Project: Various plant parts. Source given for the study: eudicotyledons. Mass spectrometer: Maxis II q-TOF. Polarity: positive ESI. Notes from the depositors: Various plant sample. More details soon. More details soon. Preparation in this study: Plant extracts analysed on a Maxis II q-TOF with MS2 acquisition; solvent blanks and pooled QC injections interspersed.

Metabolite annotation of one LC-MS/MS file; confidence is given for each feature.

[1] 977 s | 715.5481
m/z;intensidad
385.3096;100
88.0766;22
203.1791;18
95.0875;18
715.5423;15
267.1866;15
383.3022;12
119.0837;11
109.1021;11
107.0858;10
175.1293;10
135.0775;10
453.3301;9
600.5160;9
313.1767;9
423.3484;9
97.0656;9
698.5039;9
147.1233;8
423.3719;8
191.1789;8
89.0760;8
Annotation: Ion formula C39H75N2O9+; adduct and structure open. This ion alone may not settle the call. (p = 0.93).
Annotated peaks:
  88.0766 C4H10NO+
  97.0656 C6H9O+
  107.0858 C8H11+
  109.1021 C8H13+
  191.1789 C14H23+
  203.1791 C15H23+
  267.1866 C18H23N2+
  313.1767 C15H25N2O5+
  385.3096 C26H41O2+
  423.3484 C26H47O4+
  715.5423 C39H75N2O9+ precursor

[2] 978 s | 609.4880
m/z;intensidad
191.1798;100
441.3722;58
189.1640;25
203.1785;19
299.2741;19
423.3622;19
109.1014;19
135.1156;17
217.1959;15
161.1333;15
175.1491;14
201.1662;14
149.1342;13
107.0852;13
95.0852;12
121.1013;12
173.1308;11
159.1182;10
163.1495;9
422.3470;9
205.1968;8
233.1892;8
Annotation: Ion formula C40H65O4+; adduct and structure open. Likely class: Prenol lipids. (p = 1.00).
Annotated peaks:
  95.0852 C7H11+
  107.0852 C8H11+
  109.1014 C8H13+
  189.1640 C14H21+
  191.1798 C14H23+
  203.1785 C15H23+
  217.1959 C16H25+
  233.1892 C16H25O+
  299.2741 C22H35+
  423.3622 C30H47O+
  441.3722 C30H49O2+

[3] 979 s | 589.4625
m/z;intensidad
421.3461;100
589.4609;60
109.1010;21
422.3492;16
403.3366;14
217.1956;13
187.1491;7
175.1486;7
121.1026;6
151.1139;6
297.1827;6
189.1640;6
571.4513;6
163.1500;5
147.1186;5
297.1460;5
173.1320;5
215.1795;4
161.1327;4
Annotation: Ion formula C40H61O3+; adduct and structure open. (p = 0.96).
Annotated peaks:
  109.1010 C8H13+
  173.1320 C13H17+
  187.1491 C14H19+
  189.1640 C14H21+
  215.1795 C16H23+
  217.1956 C16H25+
  403.3366 C30H43+
  421.3461 C30H45O+
  571.4513 C40H59O2+ loss of H2O
  589.4609 C40H61O3+ precursor

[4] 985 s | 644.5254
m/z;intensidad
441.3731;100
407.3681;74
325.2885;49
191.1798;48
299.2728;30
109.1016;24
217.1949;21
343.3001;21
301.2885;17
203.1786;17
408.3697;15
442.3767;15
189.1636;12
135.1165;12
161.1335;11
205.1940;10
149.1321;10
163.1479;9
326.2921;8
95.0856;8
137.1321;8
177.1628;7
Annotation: C40H70NO5+; most likely C40H66O5 as [M+NH4]+. No structure assigned. Likely class: Prenol lipids. (p = 0.99).
Annotated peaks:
  95.0856 C7H11+
  109.1016 C8H13+
  137.1321 C10H17+
  177.1628 C13H21+
  189.1636 C14H21+
  191.1798 C14H23+
  203.1786 C15H23+
  205.1940 C15H25+
  217.1949 C16H25+
  299.2728 C22H35+
  301.2885 C22H37+
  325.2885 C24H37+
  343.3001 C24H39O+
  407.3681 C30H47+
  441.3731 C30H49O2+

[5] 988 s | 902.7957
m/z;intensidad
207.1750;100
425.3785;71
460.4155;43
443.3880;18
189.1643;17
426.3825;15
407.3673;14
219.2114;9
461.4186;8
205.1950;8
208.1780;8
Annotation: C60H104NO4+; most likely C30H50O2 as [2M+NH4]+. No structure assigned. This ion alone may not settle the call. (p = 0.92).
Annotated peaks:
  189.1643 C14H21+
  205.1950 C15H25+
  207.1750 C14H23O+
  219.2114 C16H27+
  407.3673 C30H47+
  425.3785 C30H49O+
  443.3880 C30H51O2+
  460.4155 C30H54NO2+

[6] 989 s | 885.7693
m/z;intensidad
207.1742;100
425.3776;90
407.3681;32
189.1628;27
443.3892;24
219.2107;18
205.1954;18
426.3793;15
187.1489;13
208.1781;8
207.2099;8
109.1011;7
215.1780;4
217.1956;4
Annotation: Ion formula C60H101O4+; adduct and structure open. Likely class: Prenol lipids. (p = 0.98).
Annotated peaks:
  109.1011 C8H13+
  187.1489 C14H19+
  189.1628 C14H21+
  205.1954 C15H25+
  207.1742 C14H23O+
  207.2099 C15H27+
  217.1956 C16H25+
  219.2107 C16H27+
  407.3681 C30H47+
  425.3776 C30H49O+
  443.3892 C30H51O2+

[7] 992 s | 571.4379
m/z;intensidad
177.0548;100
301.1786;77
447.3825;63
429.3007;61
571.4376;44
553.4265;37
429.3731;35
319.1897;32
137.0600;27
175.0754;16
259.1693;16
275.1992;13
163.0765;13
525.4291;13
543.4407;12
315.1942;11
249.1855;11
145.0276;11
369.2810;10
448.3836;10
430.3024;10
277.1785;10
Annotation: Precursor ion composition C36H59O5+; no structure assigned.
Annotated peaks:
  137.0600 C8H9O2+
  145.0276 C9H5O2+
  175.0754 C11H11O2+
  177.0548 C10H9O3+
  249.1855 C16H25O2+
  259.1693 C17H23O2+
  275.1992 C18H27O2+
  277.1785 C17H25O3+
  301.1786 C19H25O3+
  315.1942 C20H27O3+
  319.1897 C19H27O4+
  429.3007 C27H41O4+
  429.3731 C29H49O2+
  447.3825 C29H51O3+
  525.4291 C35H57O3+ loss of CH2O2
  543.4407 C35H59O4+ loss of CO
  553.4265 C36H57O4+ loss of H2O
  571.4376 C36H59O5+ precursor

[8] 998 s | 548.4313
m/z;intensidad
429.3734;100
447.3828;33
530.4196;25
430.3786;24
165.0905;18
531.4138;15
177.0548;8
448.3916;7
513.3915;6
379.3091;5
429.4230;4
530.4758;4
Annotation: Ion formula C33H58NO5+; adduct and structure open. (p = 1.00).
Candidates, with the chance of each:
  vitamin e succinate, Cc1c(C)c2c(c(C)c1OC(=O)CCC(=O)O)CCC(C)(CCCC(C)CCCC(C)CCCC(C)C)O2 as [M+NH4]+, p=30%
  C=CC(O)OC(=O)Oc1c(C)c(C)c2c(c1C)CCC(C)(CCCC(C)CCCC(C)CCCC(C)C)O2 as [M+NH4]+, p=3%
  Cc1c(C)c2c(c(C)c1O)CC(OC(=O)C(N)C(C)O)C(C)(CCCC(C)CCCC(C)CCCC(C)C)O2 as [M+H]+ (in silico), p=3%
  none of these, p=64%
Annotated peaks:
  165.0905 C10H13O2+
  177.0548 C10H9O3+
  429.3734 C29H49O2+
  447.3828 C29H51O3+
  513.3915 C33H53O4+ loss of H2O + NH3
  530.4196 C33H56NO4+ loss of H2O

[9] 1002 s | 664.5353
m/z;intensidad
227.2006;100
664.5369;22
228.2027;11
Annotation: C36H74NO9+; most likely C36H70O9 as [M+NH4]+. No structure assigned. (p = 0.92).
Candidates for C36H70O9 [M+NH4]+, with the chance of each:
  CCCCCCCCCCCC(=O)OCCOCCOCCOCCOCCOCCOC(=O)CCCCCCCCCCC, p=30%
  none of these, p=70%
Annotated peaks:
  227.2006 C14H27O2+
  664.5369 C36H74NO9+ precursor

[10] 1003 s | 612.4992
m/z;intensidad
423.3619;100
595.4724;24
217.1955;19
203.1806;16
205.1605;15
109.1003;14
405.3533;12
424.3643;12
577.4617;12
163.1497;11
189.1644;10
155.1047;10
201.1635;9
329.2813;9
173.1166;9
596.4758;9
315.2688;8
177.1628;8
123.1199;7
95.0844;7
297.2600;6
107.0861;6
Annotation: Ion formula C39H66NO4+; adduct and structure open. (p = 0.91).
Annotated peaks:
  107.0861 C8H11+
  109.1003 C8H13+
  173.1166 C9H17O3+
  177.1628 C13H21+
  189.1644 C14H21+
  201.1635 C15H21+
  217.1955 C16H25+
  315.2688 C22H35O+
  405.3533 C30H45+
  423.3619 C30H47O+
  577.4617 C39H61O3+ loss of H2O + NH3
  595.4724 C39H63O4+ loss of NH3

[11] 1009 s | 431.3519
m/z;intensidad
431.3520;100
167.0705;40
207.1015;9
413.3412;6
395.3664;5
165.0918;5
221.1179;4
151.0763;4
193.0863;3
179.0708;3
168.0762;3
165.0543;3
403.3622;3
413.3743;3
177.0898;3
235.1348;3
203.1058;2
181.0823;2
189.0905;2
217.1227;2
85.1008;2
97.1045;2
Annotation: Ion formula C28H47O3+; adduct and structure open. (p = 0.99).
Annotated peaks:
  85.1008 C6H13+
  151.0763 C9H11O2+
  165.0543 C9H9O3+
  165.0918 C10H13O2+
  167.0705 C9H11O3+
  179.0708 C10H11O3+
  189.0905 C12H13O2+
  193.0863 C11H13O3+
  203.1058 C13H15O2+
  207.1015 C12H15O3+
  217.1227 C14H17O2+
  221.1179 C13H17O3+
  413.3412 C28H45O2+ loss of H2O
  431.3520 C28H47O3+ precursor

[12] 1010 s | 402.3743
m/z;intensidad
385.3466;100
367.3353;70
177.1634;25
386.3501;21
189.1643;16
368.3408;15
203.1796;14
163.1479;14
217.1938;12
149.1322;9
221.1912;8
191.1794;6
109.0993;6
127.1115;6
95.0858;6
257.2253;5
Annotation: Ion formula C27H48NO+; adduct and structure open. Likely class: Steroids and steroid derivatives. (p = 1.00).
Annotated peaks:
  95.0858 C7H11+
  127.1115 C8H15O+
  177.1634 C13H21+
  189.1643 C14H21+
  191.1794 C14H23+
  203.1796 C15H23+
  257.2253 C19H29+
  367.3353 C27H43+ loss of H2O + NH3
  385.3466 C27H45O+ loss of NH3

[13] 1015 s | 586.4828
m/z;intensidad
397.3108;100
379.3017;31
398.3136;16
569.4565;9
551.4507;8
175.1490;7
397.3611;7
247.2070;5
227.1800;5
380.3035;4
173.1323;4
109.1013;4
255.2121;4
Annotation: Ion formula C37H64NO4+; adduct and structure open. (p = 0.92).
Annotated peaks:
  109.1013 C8H13+
  173.1323 C13H17+
  227.1800 C17H23+
  255.2121 C19H27+
  397.3108 C27H41O2+
  569.4565 C37H61O4+ loss of NH3

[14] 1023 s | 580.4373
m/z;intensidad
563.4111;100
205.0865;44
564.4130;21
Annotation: C37H58NO4+; most likely C37H54O4 as [M+NH4]+. No structure assigned. Likely class: Prenol lipids. (p = 0.99).
Candidates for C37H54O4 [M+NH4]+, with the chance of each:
  Cc1c(C)c2c(c3c1OC(C)(CCCC(C)CCCC(C)CCCC(C)C)CC3)C(c1ccc(O)cc1)CC(=O)O2, p=16%
  none of these, p=84%
Annotated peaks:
  205.0865 C12H13O3+
  563.4111 C37H55O4+ loss of NH3

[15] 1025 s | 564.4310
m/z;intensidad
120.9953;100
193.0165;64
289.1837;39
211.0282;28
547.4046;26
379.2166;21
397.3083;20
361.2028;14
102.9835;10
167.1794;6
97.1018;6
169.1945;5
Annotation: C30H62NO6S+; most likely C30H58O6S as [M+NH4]+. No structure assigned. Likely class: Carboxylic acids and derivatives. (p = 0.95).
Candidates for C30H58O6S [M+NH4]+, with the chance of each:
  Propanoic acid, 3,3'-sulfonylbis-, didodecyl ester, CCCCCCCCCCCCOC(=O)CCS(=O)(=O)CCC(=O)OCCCCCCCCCCCC, p=50%
  CC(C)CCCCCCCCCOC(=O)CCS(=O)(=O)CCC(=O)OCCCCCCCCCC(C)C (in silico), p=4%
  none of these, p=46%
Annotated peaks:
  97.1018 C7H13+
  120.9953 C3H5O3S+
  167.1794 C12H23+
  169.1945 C12H25+
  193.0165 C6H9O5S+
  211.0282 C6H11O6S+
  289.1837 C15H29O3S+
  379.2166 C18H35O6S+
  547.4046 C30H59O6S+ loss of NH3

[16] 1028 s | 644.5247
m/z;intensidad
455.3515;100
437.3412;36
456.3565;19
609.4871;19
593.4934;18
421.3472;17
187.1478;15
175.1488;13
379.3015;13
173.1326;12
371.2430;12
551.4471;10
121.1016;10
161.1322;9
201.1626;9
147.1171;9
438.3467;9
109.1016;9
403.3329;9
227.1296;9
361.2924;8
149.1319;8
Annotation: C40H70NO5+; most likely C40H66O5 as [M+NH4]+. No structure assigned. (p = 0.95).
Annotated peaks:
  109.1016 C8H13+
  173.1326 C13H17+
  187.1478 C14H19+
  201.1626 C15H21+
  455.3515 C30H47O3+
  551.4471 C37H59O3+ loss of C3H11NO2
  609.4871 C40H65O4+ loss of H2O + NH3

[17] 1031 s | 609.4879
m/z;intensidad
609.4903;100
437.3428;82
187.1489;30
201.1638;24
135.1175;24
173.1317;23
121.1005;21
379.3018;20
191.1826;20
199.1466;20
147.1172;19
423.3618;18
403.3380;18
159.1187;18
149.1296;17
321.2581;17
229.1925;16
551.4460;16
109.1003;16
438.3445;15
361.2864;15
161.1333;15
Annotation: Ion formula C40H65O4+; adduct and structure open. (p = 0.94).
Annotated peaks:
  109.1003 C8H13+
  173.1317 C13H17+
  187.1489 C14H19+
  201.1638 C15H21+
  321.2581 C24H33+
  403.3380 C30H43+
  423.3618 C30H47O+
  437.3428 C30H45O2+
  551.4460 C37H59O3+ loss of C3H6O
  609.4903 C40H65O4+ precursor

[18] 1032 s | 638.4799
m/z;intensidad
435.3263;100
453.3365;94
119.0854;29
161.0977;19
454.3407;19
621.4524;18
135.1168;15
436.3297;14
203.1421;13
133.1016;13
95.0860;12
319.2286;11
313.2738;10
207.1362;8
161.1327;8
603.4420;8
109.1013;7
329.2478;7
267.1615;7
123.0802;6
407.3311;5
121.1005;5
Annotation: C40H64NO5+; most likely C40H60O5 as [M+NH4]+. No structure assigned. (p = 0.99).
Annotated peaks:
  95.0860 C7H11+
  109.1013 C8H13+
  119.0854 C9H11+
  123.0802 C8H11O+
  203.1421 C14H19O+
  313.2738 C19H37O3+
  319.2286 C23H29N+•
  329.2478 C22H33O2+
  407.3311 C29H43O+
  435.3263 C30H43O2+
  453.3365 C30H45O3+
  603.4420 C40H59O4+ loss of H2O + NH3
  621.4524 C40H61O5+ loss of NH3

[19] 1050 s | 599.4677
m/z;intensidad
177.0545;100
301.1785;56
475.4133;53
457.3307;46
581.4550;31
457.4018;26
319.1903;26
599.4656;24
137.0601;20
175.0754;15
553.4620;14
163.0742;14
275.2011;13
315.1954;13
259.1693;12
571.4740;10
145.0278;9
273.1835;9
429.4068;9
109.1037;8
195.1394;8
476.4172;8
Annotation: C38H63O5+; most likely C38H62O5 as [M+H]+. No structure assigned. (p = 0.94).
Annotated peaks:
  137.0601 C8H9O2+
  145.0278 C9H5O2+
  175.0754 C11H11O2+
  177.0545 C10H9O3+
  259.1693 C17H23O2+
  273.1835 C18H25O2+
  275.2011 C18H27O2+
  301.1785 C19H25O3+
  315.1954 C20H27O3+
  319.1903 C19H27O4+
  429.4068 C30H53O+
  457.3307 C29H45O4+
  457.4018 C31H53O2+
  475.4133 C31H55O3+
  553.4620 C37H61O3+ loss of CH2O2
  571.4740 C37H63O4+ loss of CO
  581.4550 C38H61O4+ loss of H2O
  599.4656 C38H63O5+ precursor

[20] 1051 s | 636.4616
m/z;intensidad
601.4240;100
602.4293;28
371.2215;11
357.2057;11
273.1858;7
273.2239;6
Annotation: C40H62NO5+; most likely C40H58O5 as [M+NH4]+. No structure assigned. (p = 0.95).
Annotated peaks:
  273.1858 C18H25O2+
  357.2057 C22H29O4+
  371.2215 C23H31O4+
  601.4240 C40H57O4+ loss of H2O + NH3

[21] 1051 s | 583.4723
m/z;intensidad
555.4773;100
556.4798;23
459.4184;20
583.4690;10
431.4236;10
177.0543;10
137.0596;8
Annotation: Ion formula probably C38H63O4+. (p = 0.72).
Annotated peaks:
  137.0596 C8H9O2+
  177.0543 C10H9O3+
  431.4236 C30H55O+
  459.4184 C31H55O2+
  555.4773 C37H63O3+ loss of CO
  583.4690 C38H63O4+ precursor

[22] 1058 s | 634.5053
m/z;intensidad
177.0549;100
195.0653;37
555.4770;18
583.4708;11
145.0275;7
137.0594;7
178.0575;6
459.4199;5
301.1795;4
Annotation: C38H68NO6+; most likely C38H64O6 as [M+NH4]+. No structure assigned. Likely class: Cinnamic acids and derivatives. (p = 0.95).
Candidates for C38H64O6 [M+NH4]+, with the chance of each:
  COc1cc(C=CC(=O)OCCCCCCCCCCCCCCCCCCCCCCCCCCCC(=O)O)ccc1O (in silico), p=11%
  none of these, p=89%
Annotated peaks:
  137.0594 C8H9O2+
  145.0275 C9H5O2+
  177.0549 C10H9O3+
  195.0653 C10H11O4+
  301.1795 C19H25O3+
  459.4199 C31H55O2+
  555.4770 C37H63O3+ loss of CH5NO3

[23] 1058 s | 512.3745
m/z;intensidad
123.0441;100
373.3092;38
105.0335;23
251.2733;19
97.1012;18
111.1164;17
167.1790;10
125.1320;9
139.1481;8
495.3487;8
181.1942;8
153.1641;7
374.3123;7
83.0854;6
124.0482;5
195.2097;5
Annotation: Ion formula probably C32H50NO4+. (p = 0.89).
Annotated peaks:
  83.0854 C6H11+
  97.1012 C7H13+
  105.0335 C7H5O+
  111.1164 C8H15+
  123.0441 C7H7O2+
  125.1320 C9H17+
  139.1481 C10H19+
  153.1641 C11H21+
  167.1790 C12H23+
  181.1942 C13H25+
  195.2097 C14H27+
  251.2733 C18H35+
  373.3092 C25H41O2+
  495.3487 C32H47O4+ loss of NH3

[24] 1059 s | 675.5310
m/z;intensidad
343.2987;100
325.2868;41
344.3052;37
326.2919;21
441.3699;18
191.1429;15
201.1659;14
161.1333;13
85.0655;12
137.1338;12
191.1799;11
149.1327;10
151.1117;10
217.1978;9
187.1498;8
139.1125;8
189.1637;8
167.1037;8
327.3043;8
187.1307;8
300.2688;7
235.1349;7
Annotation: Ion formula C40H71N2O6+; adduct and structure open. This ion alone may not settle the call. (p = 0.92).
Annotated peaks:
  85.0655 C5H9O+
  139.1125 C9H15O+
  151.1117 C10H15O+
  189.1637 C14H21+
  191.1429 C13H19O+
  191.1799 C14H23+
  300.2688 C21H34N+
  327.3043 C24H39+
  343.2987 C24H39O+
  441.3699 C25H49N2O4+

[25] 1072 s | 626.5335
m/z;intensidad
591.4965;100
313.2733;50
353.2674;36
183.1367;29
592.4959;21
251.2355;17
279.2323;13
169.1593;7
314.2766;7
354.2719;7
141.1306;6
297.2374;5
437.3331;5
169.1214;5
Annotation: Ion formula C37H72NO6+; adduct and structure open. Likely class: Glycerolipids. (p = 1.00).
Annotated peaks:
  169.1214 C10H17O2+
  169.1593 C11H21O+
  251.2355 C17H31O+
  279.2323 C18H31O2+
  313.2733 C19H37O3+
  353.2674 C21H37O4+
  591.4965 C37H67O5+ loss of H2O + NH3
  592.4959 C36H66NO5+ loss of CH6O
